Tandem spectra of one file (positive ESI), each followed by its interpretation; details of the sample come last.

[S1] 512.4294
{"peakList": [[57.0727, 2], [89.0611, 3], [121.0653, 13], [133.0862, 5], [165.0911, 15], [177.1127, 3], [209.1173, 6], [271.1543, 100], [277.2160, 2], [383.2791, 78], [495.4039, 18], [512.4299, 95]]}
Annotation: C30H58NO5+; most likely C30H54O5 as [M+NH4]+. No structure assigned. Class: Benzene and substituted derivatives. Confidence 0.99. Retention time: 3.8 min.
Candidates for C30H54O5 [M+NH4]+, with the chance of each: CCCCCCCCOCCOCCOCCOCCOc1ccc(C(C)(C)CC(C)(C)C)cc1 (in silico) 0.13; something else 0.87
Peaks: m/z 121.0653 C8H9O+; m/z 165.0911 C10H13O2+; m/z 209.1173 C12H17O3+; m/z 271.1543 C14H23O5+; m/z 383.2791 C22H39O5+; m/z 495.4039 C30H55O5+ (NH3 lost); m/z 512.4299 precursor

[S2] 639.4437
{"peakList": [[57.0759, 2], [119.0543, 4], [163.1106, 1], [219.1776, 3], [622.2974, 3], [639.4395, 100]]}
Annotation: Unknown. Retention time: 4.3 min.

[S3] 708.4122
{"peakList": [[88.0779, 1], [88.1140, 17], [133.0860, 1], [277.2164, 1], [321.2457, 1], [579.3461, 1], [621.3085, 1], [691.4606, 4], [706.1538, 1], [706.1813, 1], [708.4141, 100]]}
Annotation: Unassigned. Retention time: 4.5 min.

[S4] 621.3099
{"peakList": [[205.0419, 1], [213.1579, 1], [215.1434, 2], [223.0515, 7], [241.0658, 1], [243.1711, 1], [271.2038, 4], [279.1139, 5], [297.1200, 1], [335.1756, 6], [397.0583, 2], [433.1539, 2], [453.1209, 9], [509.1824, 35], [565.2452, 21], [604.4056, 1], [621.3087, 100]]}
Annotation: C33H51O7P2+; most likely C33H50O7P2 as [M+H]+. No structure assigned. Class: Benzene and substituted derivatives. Confidence 0.94. Retention time: 4.6 min.
Candidates for C33H50O7P2 [M+H]+, with the chance of each: CC(C)(C)c1ccc(OP2OCC3(CO2)COP(=O)(Oc2ccc(C(C)(C)C)cc2C(C)(C)C)OC3)c(C(C)(C)C)c1 0.30; CC(C)(C)c1ccc(OP2(=O)OCC3(CO2)COP(=O)(c2ccc(C(C)(C)C)cc2C(C)(C)C)OC3)c(C(C)(C)C)c1 (in silico) 0.04; something else 0.66
Peaks: m/z 215.1434 C15H19O+; m/z 223.0515 C11H12O3P+; m/z 271.2038 C19H27O+; m/z 397.0583 C17H19O7P2+; m/z 433.1539 C19H31O7P2+; m/z 453.1209 C21H27O7P2+; m/z 509.1824 C25H35O7P2+; m/z 565.2452 C29H43O7P2+ (C4H8 lost); m/z 621.3087 precursor

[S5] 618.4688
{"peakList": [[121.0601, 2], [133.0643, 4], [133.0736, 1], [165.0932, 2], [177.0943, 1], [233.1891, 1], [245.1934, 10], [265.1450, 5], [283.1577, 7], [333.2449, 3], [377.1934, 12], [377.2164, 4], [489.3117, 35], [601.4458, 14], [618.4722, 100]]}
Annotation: Not annotated. Retention time: 4.6 min.

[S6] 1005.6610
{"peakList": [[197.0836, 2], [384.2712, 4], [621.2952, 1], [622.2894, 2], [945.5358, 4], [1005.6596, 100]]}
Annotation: Unassigned. Retention time: 4.6 min.

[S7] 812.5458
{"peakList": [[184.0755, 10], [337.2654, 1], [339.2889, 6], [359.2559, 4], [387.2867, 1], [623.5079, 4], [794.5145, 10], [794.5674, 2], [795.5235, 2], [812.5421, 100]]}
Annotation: Formula only (level 4): ion C44H79NO10P+; adduct uncertain. Retention time: 4.7 min.
Peaks: m/z 184.0755 C12H10NO+; m/z 339.2889 C21H39O3+; m/z 359.2559 C23H35O3+; m/z 387.2867 C25H39O3+; m/z 794.5145 C44H75O10P+•; m/z 812.5421 precursor

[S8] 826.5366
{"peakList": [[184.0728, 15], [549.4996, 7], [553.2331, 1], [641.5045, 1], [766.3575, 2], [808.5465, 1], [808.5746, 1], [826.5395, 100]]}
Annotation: PC 40:10, C48H76NO8P, [M+H]+; phosphatidylcholine by its class-specific fragments. Only the total of carbons and double bonds is known. Retention time: 5.0 min.
Peaks: m/z 184.0728 C5H15NO4P+; m/z 641.5045 C41H70O3P+; m/z 826.5395 precursor

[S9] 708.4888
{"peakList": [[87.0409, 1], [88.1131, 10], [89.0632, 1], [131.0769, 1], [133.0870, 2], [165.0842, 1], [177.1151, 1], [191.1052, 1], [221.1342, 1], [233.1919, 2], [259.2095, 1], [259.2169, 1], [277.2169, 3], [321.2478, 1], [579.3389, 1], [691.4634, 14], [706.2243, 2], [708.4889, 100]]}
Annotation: Ion formula C36H70NO12+; adduct and structure open. Confidence 0.99. Retention time: 5.0 min.
Peaks: m/z 133.0870 C6H13O3+; m/z 191.1052 C12H15O2+; m/z 277.2169 C18H29O2+; m/z 579.3389 C28H51O12+; m/z 691.4634 C36H67O12+ (NH3 lost); m/z 708.4889 precursor

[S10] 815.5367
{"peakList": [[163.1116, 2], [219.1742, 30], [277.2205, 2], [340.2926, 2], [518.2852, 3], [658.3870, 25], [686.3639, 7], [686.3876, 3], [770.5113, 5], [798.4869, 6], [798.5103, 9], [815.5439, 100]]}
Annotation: Unknown. Retention time: 5.0 min.

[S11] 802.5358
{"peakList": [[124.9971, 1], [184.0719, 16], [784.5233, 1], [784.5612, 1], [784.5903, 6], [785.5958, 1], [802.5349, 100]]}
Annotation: Level 3: PC 38:8 | C46H76NO8P | [M+H]+. Only the total of carbons and double bonds is known. Retention time: 5.1 min.
Peaks: m/z 184.0719 C5H15NO4P+; m/z 784.5233 C46H75NO7P+ (H2O lost); m/z 802.5349 precursor

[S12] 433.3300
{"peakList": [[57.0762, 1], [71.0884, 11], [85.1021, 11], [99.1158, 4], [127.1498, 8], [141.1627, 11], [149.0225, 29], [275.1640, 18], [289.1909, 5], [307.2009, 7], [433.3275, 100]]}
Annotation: C27H45O4+; most likely C27H44O4 as [M+H]+. No structure assigned. Class: Benzene and substituted derivatives. Confidence 0.97. Retention time: 5.1 min.
Candidates for C27H44O4 [M+H]+, with the chance of each: 2-O-decyl 1-O-nonyl benzene-1,2-dicarboxylate, CCCCCCCCCCOC(=O)c1ccccc1C(=O)OCCCCCCCCC 0.07; C=CC(C)(C)OC(=O)C(C)C1CCC2C3C(O)CC4CC(O)CCC4(C)C3CCC12C 0.05; something else 0.88
Peaks: m/z 85.1021 C6H13+; m/z 99.1158 C7H15+; m/z 141.1627 C10H21+; m/z 149.0225 C8H5O3+; m/z 275.1640 C17H23O3+; m/z 433.3275 precursor

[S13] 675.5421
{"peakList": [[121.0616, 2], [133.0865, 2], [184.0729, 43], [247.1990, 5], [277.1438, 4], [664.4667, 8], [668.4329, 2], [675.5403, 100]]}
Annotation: [M+H]+ of SM 32:1;O2, C37H75N2O6P (rule-based lipid annotation). Retention time: 5.1 min.
Peaks: m/z 184.0729 C5H15NO4P+; m/z 675.5403 precursor

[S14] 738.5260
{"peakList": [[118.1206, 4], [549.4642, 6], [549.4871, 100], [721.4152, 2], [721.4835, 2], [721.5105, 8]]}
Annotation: PG 32:1, C38H73O10P, [M+NH4]+; phosphatidylglycerol (or its isomer BMP) by its class-specific fragments. Only the total of carbons and double bonds is known. Retention time: 5.2 min.
Peaks: m/z 549.4642 C31H66O5P+; m/z 549.4871 C35H65O4+

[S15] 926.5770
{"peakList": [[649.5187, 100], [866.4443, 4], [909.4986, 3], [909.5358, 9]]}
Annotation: Level 3: PI 40:7 | C49H81O13P | [M+NH4]+. Only the total of carbons and double bonds is known. Retention time: 5.2 min.

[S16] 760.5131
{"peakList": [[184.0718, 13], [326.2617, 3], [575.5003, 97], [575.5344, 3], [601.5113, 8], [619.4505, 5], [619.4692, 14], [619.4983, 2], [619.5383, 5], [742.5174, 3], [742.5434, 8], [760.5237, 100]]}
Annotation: Lipid: PS 34:2 (C40H74NO10P, [M+H]+). Retention time: 5.3 min.
Peaks: m/z 575.5003 C37H67O4+; m/z 619.4505 C37H64O5P+; m/z 619.4692 C34H68O7P+

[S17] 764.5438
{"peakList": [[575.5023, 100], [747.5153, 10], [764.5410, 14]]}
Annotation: C40H79NO10P+; most likely C40H75O10P as [M+NH4]+. No structure assigned. Class: Glycerophospholipids. Confidence 0.98. Retention time: 5.4 min.
Peaks: m/z 575.5023 C37H67O4+; m/z 747.5153 C40H76O10P+ (NH3 lost); m/z 764.5410 precursor

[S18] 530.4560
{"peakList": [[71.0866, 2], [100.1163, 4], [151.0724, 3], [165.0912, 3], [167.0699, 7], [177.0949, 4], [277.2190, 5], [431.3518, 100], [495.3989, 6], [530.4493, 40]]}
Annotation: Ion formula C34H60NO3+; adduct and structure open. Confidence 0.97. Retention time: 5.4 min.
Peaks: m/z 167.0699 C9H11O3+; m/z 431.3518 C28H47O3+ (C6H13N lost)

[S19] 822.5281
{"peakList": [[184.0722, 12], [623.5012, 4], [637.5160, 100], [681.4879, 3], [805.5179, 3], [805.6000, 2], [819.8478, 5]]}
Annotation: phosphatidylserine; PS 39:6; C45H76NO10P; [M+H]+. Only the total of carbons and double bonds is known. Retention time: 5.5 min.

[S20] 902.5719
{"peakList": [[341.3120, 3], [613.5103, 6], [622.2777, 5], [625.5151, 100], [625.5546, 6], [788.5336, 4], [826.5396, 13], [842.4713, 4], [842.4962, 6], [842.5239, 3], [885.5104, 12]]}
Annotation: PI 38:5, C47H81O13P, [M+NH4]+; phosphatidylinositol by its class-specific fragments. Only the total of carbons and double bonds is known. Retention time: 5.5 min.
Peaks: m/z 625.5546 C42H73O3+; m/z 826.5396 C41H81NO13P+ (C6H4 lost)

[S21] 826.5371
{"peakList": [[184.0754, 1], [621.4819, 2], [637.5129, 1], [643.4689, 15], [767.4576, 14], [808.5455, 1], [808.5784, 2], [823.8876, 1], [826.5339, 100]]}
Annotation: C46H78NNaO8P+; most likely C46H78NO8P as [M+Na]+. No structure assigned. Class: Glycerophospholipids. Confidence 0.99. Retention time: 5.5 min.
Peaks: m/z 184.0754 C12H10NO+; m/z 767.4576 C43H69NaO8P+ (C3H9N lost); m/z 826.5339 precursor

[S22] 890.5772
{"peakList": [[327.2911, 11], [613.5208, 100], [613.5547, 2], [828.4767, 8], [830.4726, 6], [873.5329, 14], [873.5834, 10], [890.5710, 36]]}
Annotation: Lipid: PI 37:4 (C46H81O13P, [M+NH4]+). Retention time: 5.5 min.
Peaks: m/z 327.2911 C20H39O3+; m/z 613.5208 C40H69O4+; m/z 890.5710 precursor

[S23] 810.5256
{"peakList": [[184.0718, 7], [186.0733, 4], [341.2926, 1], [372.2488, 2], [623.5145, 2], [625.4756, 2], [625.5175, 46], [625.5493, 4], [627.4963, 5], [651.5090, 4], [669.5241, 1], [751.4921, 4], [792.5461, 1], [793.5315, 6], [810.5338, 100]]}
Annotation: Fragments are those of a phosphatidylserine. Mass fits PS 38:5, C44H76NO10P, as [M+H]+. Retention time: 5.6 min.
Peaks: m/z 372.2488 C16H39NO6P+; m/z 623.5145 C38H72O4P+; m/z 651.5090 C39H72O5P+; m/z 751.4921 C42H72O9P+ (C2H5NO lost); m/z 810.5338 precursor

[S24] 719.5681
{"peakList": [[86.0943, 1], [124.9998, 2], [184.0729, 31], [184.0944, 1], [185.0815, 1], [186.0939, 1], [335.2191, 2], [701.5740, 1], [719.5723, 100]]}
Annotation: C39H80N2O7P+; most likely C39H79N2O7P as [M+H]+. No structure assigned. Confidence 0.91. Retention time: 5.6 min.
Peaks: m/z 124.9998 C2H6O4P+; m/z 184.0729 C5H15NO4P+; m/z 719.5723 precursor

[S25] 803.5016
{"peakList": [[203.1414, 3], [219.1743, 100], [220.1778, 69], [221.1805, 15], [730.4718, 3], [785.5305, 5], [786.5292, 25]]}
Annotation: Not annotated. Retention time: 5.6 min.

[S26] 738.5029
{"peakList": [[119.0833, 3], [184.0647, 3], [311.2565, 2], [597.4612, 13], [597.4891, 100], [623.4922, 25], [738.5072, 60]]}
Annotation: [M+H]+ of PE 36:5, C41H72NO8P (rule-based lipid annotation). Retention time: 5.6 min.
Peaks: m/z 597.4612 C35H66O5P+; m/z 597.4891 C39H65O4+; m/z 738.5072 precursor

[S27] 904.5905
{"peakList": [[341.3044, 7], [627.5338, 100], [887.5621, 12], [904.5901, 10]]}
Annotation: C47H87NO13P+; most likely C47H83O13P as [M+NH4]+. No structure assigned. Confidence 0.99. Retention time: 5.7 min.
Peaks: m/z 341.3044 C21H41O3+; m/z 627.5338 C41H71O4+; m/z 887.5621 C47H84O13P+ (NH3 lost); m/z 904.5901 precursor

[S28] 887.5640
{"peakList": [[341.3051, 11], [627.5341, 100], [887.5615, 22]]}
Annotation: C47H84O13P+; most likely C47H83O13P as [M+H]+. No structure assigned. Class: Glycerophospholipids. Confidence 1.00. Retention time: 5.8 min.
Peaks: m/z 341.3051 C21H41O3+; m/z 627.5341 C41H71O4+; m/z 887.5615 precursor

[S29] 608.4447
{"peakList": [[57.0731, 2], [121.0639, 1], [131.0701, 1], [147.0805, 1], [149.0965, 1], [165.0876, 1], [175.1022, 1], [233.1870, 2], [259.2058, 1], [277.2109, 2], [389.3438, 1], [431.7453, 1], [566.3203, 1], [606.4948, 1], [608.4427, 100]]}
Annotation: Unknown. Retention time: 5.8 min.

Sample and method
Organism: Rattus norvegicus
Study design: Rats selectively bred for low (LCR) or high (HCR) running capacity were sampled at rest or after 10 minutes of exercise. Mitochondria isolated from gastrocnemius muscle were profiled by lipidomics-style LC-MS. The design compares exercise versus rest and the two lines.
This injection: material: isolated skeletal muscle mitochondria (gastrocnemius); method: positive mode; treatment: rest (no exercise); strain: low capacity runner (LCR)
Data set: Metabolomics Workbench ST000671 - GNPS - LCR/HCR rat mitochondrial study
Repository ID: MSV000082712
